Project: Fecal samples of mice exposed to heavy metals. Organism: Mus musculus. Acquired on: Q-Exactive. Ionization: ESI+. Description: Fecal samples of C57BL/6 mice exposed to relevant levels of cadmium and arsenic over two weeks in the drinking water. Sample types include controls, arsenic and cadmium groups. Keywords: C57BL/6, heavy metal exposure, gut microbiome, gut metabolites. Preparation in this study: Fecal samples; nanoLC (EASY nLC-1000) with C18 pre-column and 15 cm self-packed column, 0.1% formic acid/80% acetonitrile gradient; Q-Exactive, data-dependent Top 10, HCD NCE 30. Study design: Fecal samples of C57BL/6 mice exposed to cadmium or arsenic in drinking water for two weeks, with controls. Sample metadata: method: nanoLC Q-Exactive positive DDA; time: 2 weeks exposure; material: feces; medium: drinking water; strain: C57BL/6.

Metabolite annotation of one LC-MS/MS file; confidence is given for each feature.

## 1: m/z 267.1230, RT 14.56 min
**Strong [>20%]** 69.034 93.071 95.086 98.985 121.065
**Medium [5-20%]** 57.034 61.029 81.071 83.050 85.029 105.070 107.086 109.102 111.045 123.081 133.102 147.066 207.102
The ion is C14H19O5+.
Peak formulas, by exact mass: 57.034 C3H5O+ | 61.029 C2H5O2+ | 69.034 C4H5O+ | 81.071 C6H9+ | 83.050 C5H7O+ | 85.029 C4H5O2+ | 93.071 C7H9+ | 95.086 C7H11+ | 105.070 C8H9+ | 107.086 C8H11+ | 109.102 C8H13+ | 111.045 C6H7O2+ | 121.065 C8H9O+ | 123.081 C8H11O+ | 133.102 C10H13+ | 147.066 C6H11O4+ | 207.102 C12H15O3+
Chance of each structure for C14H20O6 [M+H-H2O]+: Cc1ccc(C2OC(CO)C(O)C(C(O)CO)O2)cc1: 0.06 | Cc1ccc(C2OCC(O)C(C(O)C(O)CO)O2)cc1: 0.06 | other: 0.88

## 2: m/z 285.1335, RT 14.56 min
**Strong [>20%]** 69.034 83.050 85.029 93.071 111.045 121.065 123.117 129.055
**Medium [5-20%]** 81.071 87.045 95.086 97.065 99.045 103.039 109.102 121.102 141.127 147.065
The ion is C14H21O6+.
Peak formulas, by exact mass: 69.034 C4H5O+ | 81.071 C6H9+ | 83.050 C5H7O+ | 85.029 C4H5O2+ | 87.045 C4H7O2+ | 93.071 C7H9+ | 95.086 C7H11+ | 97.065 C6H9O+ | 99.045 C5H7O2+ | 103.039 C4H7O3+ | 109.102 C8H13+ | 111.045 C6H7O2+ | 121.065 C8H9O+ | 121.102 C9H13+ | 123.117 C9H15+ | 129.055 C6H9O3+ | 141.127 C9H17O+ | 147.065 C6H11O4+

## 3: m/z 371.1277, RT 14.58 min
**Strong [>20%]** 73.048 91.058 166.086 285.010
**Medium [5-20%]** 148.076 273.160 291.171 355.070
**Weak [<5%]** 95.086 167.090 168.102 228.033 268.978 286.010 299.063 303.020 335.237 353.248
No annotation.

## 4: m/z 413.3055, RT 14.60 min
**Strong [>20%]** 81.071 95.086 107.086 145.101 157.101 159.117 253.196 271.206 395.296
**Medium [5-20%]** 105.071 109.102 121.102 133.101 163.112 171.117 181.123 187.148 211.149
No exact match. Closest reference: diosgenin, CC1CCC2(OC1)OC1CC3C4CC=C5CC(O)CCC5(C)C4CCC3(C)C1C2C ([M+H-H2O]+ 397.3101), shifted by +15.9949 (+O). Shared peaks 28, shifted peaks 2. Ion formula C27H41O3+. The formula is firmer than the structure.
Peak formulas, by exact mass: 81.071 C6H9+ | 95.086 C7H11+ | 105.071 C8H9+ | 107.086 C8H11+ | 109.102 C8H13+ | 121.102 C9H13+ | 133.101 C10H13+ | 145.101 C11H13+ | 157.101 C12H13+ | 159.117 C12H15+ | 163.112 C11H15O+ | 171.117 C13H15+ | 181.123 C11H17O2+ | 187.148 C14H19+ | 253.196 C19H25+ | 271.206 C19H27O+ | 395.296 C27H39O2+

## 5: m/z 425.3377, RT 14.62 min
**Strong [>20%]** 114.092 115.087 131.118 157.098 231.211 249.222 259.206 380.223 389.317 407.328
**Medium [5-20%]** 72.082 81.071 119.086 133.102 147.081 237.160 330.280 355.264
Tentative composition C24H45N2O4+.
Peak formulas, by exact mass: 72.082 C4H10N+ | 81.071 C6H9+ | 114.092 C6H12NO+ | 115.087 C5H11N2O+ | 119.086 C9H11+ | 131.118 C6H15N2O+ | 133.102 C10H13+ | 147.081 C10H11O+ | 157.098 C7H13N2O2+ | 231.211 C17H27+ | 237.160 C13H21N2O2+ | 249.222 C17H29O+ | 330.280 C22H36NO+ | 389.317 C24H41N2O2+ | 407.328 C24H43N2O3+

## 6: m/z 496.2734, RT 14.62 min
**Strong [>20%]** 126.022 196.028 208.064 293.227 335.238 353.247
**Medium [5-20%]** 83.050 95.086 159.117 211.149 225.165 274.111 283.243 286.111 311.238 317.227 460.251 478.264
The ion is C26H42NO6S+. Class: Steroids and steroid derivatives.
Peak formulas, by exact mass: 83.050 C5H7O+ | 95.086 C7H11+ | 126.022 C2H8NO3S+ | 159.117 C12H15+ | 196.028 C5H10NO5S+ | 208.064 C7H14NO4S+ | 211.149 C16H19+ | 225.165 C17H21+ | 274.111 C12H20NO4S+ | 283.243 C21H31+ | 286.111 C13H20NO4S+ | 293.227 C22H29+ | 311.238 C22H31O+ | 317.227 C24H29+ | 335.238 C24H31O+ | 353.247 C24H33O2+ | 460.251 C26H38NO4S+ | 478.264 C26H40NO5S+

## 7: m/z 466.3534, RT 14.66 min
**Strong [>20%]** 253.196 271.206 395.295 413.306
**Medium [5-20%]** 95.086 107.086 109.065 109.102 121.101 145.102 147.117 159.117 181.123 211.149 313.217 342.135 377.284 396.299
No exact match. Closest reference: trihydroxycholestanoic acid, CC(CCCC(C)C1CCC2C3C(O)CC4CC(O)CCC4(C)C3CC(O)C12C)C(=O)O ([M+NH4]+ 468.3684), shifted by -2.0157 (-H2). 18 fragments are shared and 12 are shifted. Ion C27H48NO5+, neutral C27H44O5. The link is tentative.
Peak formulas, by exact mass: 95.086 C7H11+ | 107.086 C8H11+ | 109.102 C8H13+ | 121.101 C9H13+ | 145.102 C11H13+ | 147.117 C11H15+ | 159.117 C12H15+ | 211.149 C16H19+ | 253.196 C19H25+ | 377.284 C27H37O+ | 395.295 C27H39O2+ | 413.306 C27H41O3+

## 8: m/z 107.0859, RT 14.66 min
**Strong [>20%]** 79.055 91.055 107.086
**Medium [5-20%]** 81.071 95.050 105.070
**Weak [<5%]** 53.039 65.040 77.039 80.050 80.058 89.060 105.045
Tentative composition C8H11+.
Peak formulas, by exact mass: 79.055 C6H7+ | 81.071 C6H9+ | 91.055 C7H7+ | 107.086 C8H11+ (precursor)

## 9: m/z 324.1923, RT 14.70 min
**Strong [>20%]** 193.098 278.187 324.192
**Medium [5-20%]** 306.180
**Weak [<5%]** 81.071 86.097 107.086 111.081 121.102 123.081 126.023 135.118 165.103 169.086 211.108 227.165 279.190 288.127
Likely formula C16H25N3O4 ([M+H]+, ion C16H26N3O4+). Class: Carboxylic acids and derivatives.
Peak formulas, by exact mass: 165.103 C9H13N2O+ | 193.098 C10H13N2O2+ | 278.187 C15H24N3O2+ | 324.192 C16H26N3O4+ (precursor)

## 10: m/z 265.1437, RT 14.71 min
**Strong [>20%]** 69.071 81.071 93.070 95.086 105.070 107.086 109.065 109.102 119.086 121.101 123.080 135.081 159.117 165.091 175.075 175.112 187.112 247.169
The ion is C15H21O4+. Class: Prenol lipids.
Peak formulas, by exact mass: 69.071 C5H9+ | 81.071 C6H9+ | 93.070 C7H9+ | 95.086 C7H11+ | 105.070 C8H9+ | 107.086 C8H11+ | 109.065 C7H9O+ | 109.102 C8H13+ | 119.086 C9H11+ | 121.101 C9H13+ | 123.080 C8H11O+ | 135.081 C9H11O+ | 159.117 C12H15+ | 165.091 C10H13O2+ | 175.075 C11H11O2+ | 175.112 C12H15O+ | 187.112 C13H15O+

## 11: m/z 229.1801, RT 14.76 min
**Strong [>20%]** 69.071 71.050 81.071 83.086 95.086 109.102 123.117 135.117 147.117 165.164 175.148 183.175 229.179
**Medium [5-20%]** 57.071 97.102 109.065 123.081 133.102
Likely formula C13H24O3 ([M+H]+, ion C13H25O3+).
Peak formulas, by exact mass: 57.071 C4H9+ | 69.071 C5H9+ | 71.050 C4H7O+ | 81.071 C6H9+ | 83.086 C6H11+ | 95.086 C7H11+ | 97.102 C7H13+ | 109.065 C7H9O+ | 109.102 C8H13+ | 123.081 C8H11O+ | 123.117 C9H15+ | 133.102 C10H13+ | 135.117 C10H15+ | 147.117 C11H15+ | 165.164 C12H21+ | 175.148 C13H19+ | 183.175 C12H23O+ | 229.179 C13H25O3+ (precursor)
Chance of each structure for C13H24O3 [M+H]+: 12-keto tridecanoic acid, CC(=O)CCCCCCCCCCC(=O)O: 0.15 | other: 0.85

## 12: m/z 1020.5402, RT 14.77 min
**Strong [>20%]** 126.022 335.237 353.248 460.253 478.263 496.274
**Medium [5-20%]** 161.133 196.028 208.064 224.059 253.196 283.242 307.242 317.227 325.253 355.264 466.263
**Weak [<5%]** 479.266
Unassigned.

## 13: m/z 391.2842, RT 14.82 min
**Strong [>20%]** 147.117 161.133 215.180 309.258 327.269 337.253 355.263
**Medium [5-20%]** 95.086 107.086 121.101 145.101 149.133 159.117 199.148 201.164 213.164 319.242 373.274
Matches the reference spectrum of 12-Ketolithocholic acid. Formula C24H38O4, ion [M+H]+, structure CC(CCC(=O)O)C1CCC2C3CCC4CC(O)CCC4(C)C3CC(=O)C12C. Regioisomers cannot be ruled out by MS2. (Steroids and steroid derivatives).
Peak formulas, by exact mass: 95.086 C7H11+ | 107.086 C8H11+ | 121.101 C9H13+ | 145.101 C11H13+ | 147.117 C11H15+ | 149.133 C11H17+ | 159.117 C12H15+ | 161.133 C12H17+ | 199.148 C15H19+ | 201.164 C15H21+ | 213.164 C16H21+ | 215.180 C16H23+ | 309.258 C23H33+ | 319.242 C24H31+ | 327.269 C23H35O+ | 337.253 C24H33O+ | 355.263 C24H35O2+ | 373.274 C24H37O3+

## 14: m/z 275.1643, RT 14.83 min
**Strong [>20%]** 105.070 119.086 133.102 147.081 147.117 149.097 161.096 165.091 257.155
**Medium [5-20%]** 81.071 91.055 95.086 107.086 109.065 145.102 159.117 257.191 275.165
The ion is C17H23O3+.
Peak formulas, by exact mass: 81.071 C6H9+ | 91.055 C7H7+ | 95.086 C7H11+ | 105.070 C8H9+ | 107.086 C8H11+ | 109.065 C7H9O+ | 119.086 C9H11+ | 133.102 C10H13+ | 145.102 C11H13+ | 147.081 C10H11O+ | 147.117 C11H15+ | 149.097 C10H13O+ | 159.117 C12H15+ | 161.096 C11H13O+ | 165.091 C10H13O2+ | 257.155 C17H21O2+ | 275.165 C17H23O3+ (precursor)

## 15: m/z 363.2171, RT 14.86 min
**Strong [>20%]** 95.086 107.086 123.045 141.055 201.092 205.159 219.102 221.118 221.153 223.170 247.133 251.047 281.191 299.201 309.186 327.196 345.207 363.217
Likely formula C21H30O5 ([M+H]+, ion C21H31O5+). Class: Prenol lipids.
Peak formulas, by exact mass: 95.086 C7H11+ | 107.086 C8H11+ | 123.045 C7H7O2+ | 141.055 C7H9O3+ | 201.092 C13H13O2+ | 205.159 C14H21O+ | 219.102 C13H15O3+ | 221.118 C13H17O3+ | 221.153 C14H21O2+ | 223.170 C14H23O2+ | 247.133 C15H19O3+ | 281.191 C20H25O+ | 299.201 C20H27O2+ | 309.186 C21H25O2+ | 327.196 C21H27O3+ | 345.207 C21H29O4+ | 363.217 C21H31O5+ (precursor)
Chance of each structure for C21H30O5 [M+H]+: Tricycloalternarene K, CC(CCCC(C)C1=CCC2(C)OC3=C(CC12)C(=O)CCC3O)C(=O)O: 0.08 | CC(CCCC(C)C1=CCC2(C)OC3=C(CC12)C(=O)C(O)CC3)C(=O)O: 0.04 | CC(C=O)=CCCC(C)C1=CCC(C)(O)C1CC1=C(O)CCC(O)C1=O: 0.03 | other: 0.85

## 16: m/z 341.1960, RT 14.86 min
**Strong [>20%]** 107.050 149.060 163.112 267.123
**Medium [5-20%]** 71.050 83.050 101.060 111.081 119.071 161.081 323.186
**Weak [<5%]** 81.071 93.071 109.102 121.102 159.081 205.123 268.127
The ion is C18H29O6+. Class: Benzene and substituted derivatives.
Peak formulas, by exact mass: 71.050 C4H7O+ | 83.050 C5H7O+ | 101.060 C5H9O2+ | 107.050 C7H7O+ | 109.102 C8H13+ | 111.081 C7H11O+ | 119.071 C5H11O3+ | 149.060 C9H9O2+ | 161.081 C7H13O4+ | 163.112 C11H15O+ | 267.123 C14H19O5+ | 323.186 C18H27O5+

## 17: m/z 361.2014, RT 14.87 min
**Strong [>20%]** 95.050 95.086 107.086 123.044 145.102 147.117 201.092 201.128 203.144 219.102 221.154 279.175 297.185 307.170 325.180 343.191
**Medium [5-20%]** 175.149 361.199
The ion is C21H29O5+. Class: Prenol lipids.
Peak formulas, by exact mass: 95.050 C6H7O+ | 95.086 C7H11+ | 107.086 C8H11+ | 123.044 C7H7O2+ | 145.102 C11H13+ | 147.117 C11H15+ | 175.149 C13H19+ | 201.092 C13H13O2+ | 201.128 C14H17O+ | 203.144 C14H19O+ | 219.102 C13H15O3+ | 221.154 C14H21O2+ | 279.175 C20H23O+ | 297.185 C20H25O2+ | 307.170 C21H23O2+ | 325.180 C21H25O3+ | 343.191 C21H27O4+ | 361.199 C21H29O5+ (precursor)

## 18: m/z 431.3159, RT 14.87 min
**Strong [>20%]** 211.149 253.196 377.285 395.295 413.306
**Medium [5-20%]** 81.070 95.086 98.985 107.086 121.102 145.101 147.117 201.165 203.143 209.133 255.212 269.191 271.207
The ion is C27H43O4+. Class: Steroids and steroid derivatives.
Peak formulas, by exact mass: 81.070 C6H9+ | 95.086 C7H11+ | 107.086 C8H11+ | 121.102 C9H13+ | 145.101 C11H13+ | 147.117 C11H15+ | 201.165 C15H21+ | 203.143 C14H19O+ | 209.133 C16H17+ | 211.149 C16H19+ | 253.196 C19H25+ | 255.212 C19H27+ | 269.191 C19H25O+ | 271.207 C19H27O+ | 377.285 C27H37O+ | 395.295 C27H39O2+ | 413.306 C27H41O3+

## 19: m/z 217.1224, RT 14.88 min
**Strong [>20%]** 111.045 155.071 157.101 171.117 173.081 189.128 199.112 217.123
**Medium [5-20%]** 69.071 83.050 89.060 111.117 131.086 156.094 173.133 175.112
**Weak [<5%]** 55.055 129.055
The ion is C14H17O2+.
Peak formulas, by exact mass: 55.055 C4H7+ | 69.071 C5H9+ | 83.050 C5H7O+ | 111.045 C6H7O2+ | 131.086 C10H11+ | 157.101 C12H13+ | 171.117 C13H15+ | 173.133 C13H17+ | 175.112 C12H15O+ | 189.128 C13H17O+ | 199.112 C14H15O+ | 217.123 C14H17O2+ (precursor)

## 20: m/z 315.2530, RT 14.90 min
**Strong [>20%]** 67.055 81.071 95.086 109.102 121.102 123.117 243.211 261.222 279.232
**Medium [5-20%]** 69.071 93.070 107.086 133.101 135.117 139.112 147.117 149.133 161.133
Likely formula C18H34O4 ([M+H]+, ion C18H35O4+).
Peak formulas, by exact mass: 67.055 C5H7+ | 69.071 C5H9+ | 81.071 C6H9+ | 93.070 C7H9+ | 95.086 C7H11+ | 107.086 C8H11+ | 109.102 C8H13+ | 121.102 C9H13+ | 123.117 C9H15+ | 133.101 C10H13+ | 135.117 C10H15+ | 139.112 C9H15O+ | 147.117 C11H15+ | 149.133 C11H17+ | 161.133 C12H17+ | 243.211 C18H27+ | 261.222 C18H29O+ | 279.232 C18H31O2+
Chance of each structure for C18H34O4 [M+H]+: 18-hydroxy-(9,10)-epoxy-octadecanoate, O=C(O)CCCCCCCC1OC1CCCCCCCCO: 0.10 | other: 0.90

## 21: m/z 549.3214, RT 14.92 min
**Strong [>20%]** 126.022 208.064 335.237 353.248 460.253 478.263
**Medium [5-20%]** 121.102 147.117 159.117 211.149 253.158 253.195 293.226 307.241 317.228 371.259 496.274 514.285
Formula C26H45NO8S ([M+NH4]+), rings plus double bonds: 5. No structure assigned.
Peak formulas, by exact mass: 121.102 C9H13+ | 126.022 C2H8NO3S+ | 147.117 C11H15+ | 159.117 C12H15+ | 208.064 C7H14NO4S+ | 211.149 C16H19+ | 253.195 C19H25+ | 307.241 C15H35N2O2S+ | 317.228 C16H33N2O2S+ | 371.259 C24H35O3+ | 460.253 C26H38NO4S+ | 478.263 C26H40NO5S+ | 496.274 C26H42NO6S+ | 514.285 C26H44NO7S+

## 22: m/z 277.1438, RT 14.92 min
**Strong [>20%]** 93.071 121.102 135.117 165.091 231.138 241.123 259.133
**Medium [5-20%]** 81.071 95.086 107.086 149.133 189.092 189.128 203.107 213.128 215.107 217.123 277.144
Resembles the [M+H]+ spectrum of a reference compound (CC(C(=O)O)=C1CCC2(C)CCC(=O)C(C)C2C1=O, m/z 265.1434); the precursor differs by +C. (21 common, 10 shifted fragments) Formula C16H20O4, [M+H]+. The link is tentative.
Peak formulas, by exact mass: 81.071 C6H9+ | 93.071 C7H9+ | 95.086 C7H11+ | 107.086 C8H11+ | 121.102 C9H13+ | 135.117 C10H15+ | 149.133 C11H17+ | 189.092 C12H13O2+ | 189.128 C13H17O+ | 203.107 C13H15O2+ | 213.128 C15H17O+ | 217.123 C14H17O2+ | 231.138 C15H19O2+ | 241.123 C16H17O2+ | 259.133 C16H19O3+ | 277.144 C16H21O4+ (precursor)

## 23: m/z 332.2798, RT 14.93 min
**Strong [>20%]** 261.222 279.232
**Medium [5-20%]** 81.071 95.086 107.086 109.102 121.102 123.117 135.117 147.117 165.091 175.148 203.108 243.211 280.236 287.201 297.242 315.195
Likely formula C18H34O4 ([M+NH4]+, ion C18H38NO4+).
Peak formulas, by exact mass: 81.071 C6H9+ | 95.086 C7H11+ | 107.086 C8H11+ | 109.102 C8H13+ | 121.102 C9H13+ | 123.117 C9H15+ | 135.117 C10H15+ | 147.117 C11H15+ | 165.091 C10H13O2+ | 175.148 C13H19+ | 243.211 C18H27+ | 261.222 C18H29O+ | 279.232 C18H31O2+ | 297.242 C18H33O3+

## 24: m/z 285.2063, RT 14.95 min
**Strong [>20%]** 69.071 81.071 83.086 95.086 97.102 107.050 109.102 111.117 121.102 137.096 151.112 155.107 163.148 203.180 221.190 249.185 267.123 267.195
The ion is C16H29O4+.
Peak formulas, by exact mass: 69.071 C5H9+ | 81.071 C6H9+ | 83.086 C6H11+ | 95.086 C7H11+ | 97.102 C7H13+ | 107.050 C7H7O+ | 109.102 C8H13+ | 111.117 C8H15+ | 121.102 C9H13+ | 137.096 C9H13O+ | 151.112 C10H15O+ | 155.107 C9H15O2+ | 163.148 C12H19+ | 203.180 C15H23+ | 221.190 C15H25O+ | 249.185 C16H25O2+ | 267.195 C16H27O3+

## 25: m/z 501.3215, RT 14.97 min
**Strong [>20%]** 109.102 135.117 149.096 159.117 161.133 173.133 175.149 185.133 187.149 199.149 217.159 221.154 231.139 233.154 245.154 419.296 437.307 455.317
The ion is C30H45O6+. Class: Prenol lipids.
Peak formulas, by exact mass: 109.102 C8H13+ | 135.117 C10H15+ | 149.096 C10H13O+ | 159.117 C12H15+ | 161.133 C12H17+ | 173.133 C13H17+ | 175.149 C13H19+ | 185.133 C14H17+ | 187.149 C14H19+ | 199.149 C15H19+ | 217.159 C15H21O+ | 221.154 C14H21O2+ | 231.139 C15H19O2+ | 233.154 C15H21O2+ | 245.154 C16H21O2+ | 419.296 C29H39O2+ | 437.307 C29H41O3+ | 455.317 C29H43O4+

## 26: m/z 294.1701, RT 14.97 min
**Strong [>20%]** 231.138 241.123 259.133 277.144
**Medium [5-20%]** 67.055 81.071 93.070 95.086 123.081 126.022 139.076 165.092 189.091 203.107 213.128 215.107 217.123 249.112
Likely formula C16H20O4 ([M+NH4]+, ion C16H24NO4+).
Peak formulas, by exact mass: 67.055 C5H7+ | 81.071 C6H9+ | 93.070 C7H9+ | 95.086 C7H11+ | 123.081 C8H11O+ | 139.076 C8H11O2+ | 165.092 C10H13O2+ | 189.091 C12H13O2+ | 203.107 C13H15O2+ | 213.128 C15H17O+ | 215.107 C14H15O2+ | 217.123 C14H17O2+ | 231.138 C15H19O2+ | 241.123 C16H17O2+ | 249.112 C14H17O4+ | 259.133 C16H19O3+ | 277.144 C16H21O4+
Chance of each structure for C16H20O4 [M+NH4]+: CC1=C(C)C(=O)C(CCC2(C)CCC(=O)O2)=C(C)C1=O: 0.26 | other: 0.74

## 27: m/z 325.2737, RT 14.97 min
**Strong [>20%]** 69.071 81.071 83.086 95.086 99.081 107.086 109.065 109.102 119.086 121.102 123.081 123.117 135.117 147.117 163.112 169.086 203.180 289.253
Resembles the [M+H]+ spectrum of FA 18:2 (m/z 281.2475); the precursor differs by +C2H4O. 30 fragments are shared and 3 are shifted. So [M+H]+ of C20H36O3. The scaffold is a hypothesis.
Peak formulas, by exact mass: 69.071 C5H9+ | 81.071 C6H9+ | 83.086 C6H11+ | 95.086 C7H11+ | 99.081 C6H11O+ | 107.086 C8H11+ | 109.102 C8H13+ | 119.086 C9H11+ | 121.102 C9H13+ | 123.081 C8H11O+ | 123.117 C9H15+ | 135.117 C10H15+ | 147.117 C11H15+ | 163.112 C11H15O+ | 289.253 C20H33O+

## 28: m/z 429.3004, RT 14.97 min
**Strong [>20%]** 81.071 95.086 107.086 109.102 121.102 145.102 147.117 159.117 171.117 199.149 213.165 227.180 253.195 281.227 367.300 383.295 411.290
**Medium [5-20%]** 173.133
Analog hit: Varanic acid | CC(CCC(O)C(C)C(=O)O)C1CCC2C3C(O)CC4CC(O)CCC4(C)C3CC(O)C12C | [M+H-2H2O]+ | delta -2.0157 | -H2. (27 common, 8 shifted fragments) That gives C27H41O4+. Treat the relationship as a lead only.
Peak formulas, by exact mass: 107.086 C8H11+ | 109.102 C8H13+ | 121.102 C9H13+ | 145.102 C11H13+ | 147.117 C11H15+ | 159.117 C12H15+ | 171.117 C13H15+ | 173.133 C13H17+ | 199.149 C15H19+ | 213.165 C16H21+ | 227.180 C17H23+ | 253.195 C19H25+ | 281.227 C21H29+ | 367.300 C26H39O+ | 411.290 C27H39O3+

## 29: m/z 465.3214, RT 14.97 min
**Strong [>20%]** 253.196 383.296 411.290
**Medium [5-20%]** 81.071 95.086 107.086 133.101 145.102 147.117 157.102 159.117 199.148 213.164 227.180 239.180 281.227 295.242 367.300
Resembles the [M+H-H2O]+ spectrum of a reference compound (CC(CCC(O)CCO)C1CCC2C3C(O)CC4CC(O)CCC4(C)C3CC(O)C12C, m/z 421.3312); the precursor differs by +CO2. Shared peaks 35, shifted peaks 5. Ion formula C27H45O6+. Likely change: a carboxyl group added. The formula is firmer than the structure.
Peak formulas, by exact mass: 95.086 C7H11+ | 107.086 C8H11+ | 133.101 C10H13+ | 145.102 C11H13+ | 147.117 C11H15+ | 157.102 C12H13+ | 159.117 C12H15+ | 199.148 C15H19+ | 213.164 C16H21+ | 227.180 C17H23+ | 239.180 C18H23+ | 253.196 C19H25+ | 367.300 C26H39O+ | 411.290 C27H39O3+
